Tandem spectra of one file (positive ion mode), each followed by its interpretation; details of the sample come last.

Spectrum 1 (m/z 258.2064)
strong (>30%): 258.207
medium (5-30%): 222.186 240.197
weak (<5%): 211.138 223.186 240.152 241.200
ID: C14H28NO3+; most likely C14H27NO3 as [M+H]+. No structure assigned. Observed at 141 s.
Chance of each structure for C14H27NO3 [M+H]+: CC1NC(CCCCCCCC(=O)O)CCC1O, p=0.21 | something else, p=0.79

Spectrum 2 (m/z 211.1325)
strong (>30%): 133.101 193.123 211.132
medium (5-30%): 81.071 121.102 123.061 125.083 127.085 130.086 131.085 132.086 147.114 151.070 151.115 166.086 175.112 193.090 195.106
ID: Fragment formulas: 193.123 C12H17O2+, 133.101 C10H13+. Ion formula C12H19O3+; adduct and structure open. Observed at 145 s.

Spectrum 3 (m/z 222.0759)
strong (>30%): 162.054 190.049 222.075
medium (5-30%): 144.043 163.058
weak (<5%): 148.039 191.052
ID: Fragments: 190.049 C10H8NO3+, 162.054 C9H8NO2+, 144.043 C9H6NO+. C11H12NO4+; most likely C11H11NO4 as [M+H]+. No structure assigned. Observed at 146 s.
Chance of each structure for C11H11NO4 [M+H]+: Methyl 5-hydroxyoxindole-3-acetate, COC(=O)CC1C(=O)Nc2ccc(O)cc21, p=0.12 | something else, p=0.88

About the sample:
Sample origin: Mus musculus
MS platform: maXis
Material: cecum
Treatment: Streptococcus with PIC
Dataset: CalTech murine model autism study
Keywords: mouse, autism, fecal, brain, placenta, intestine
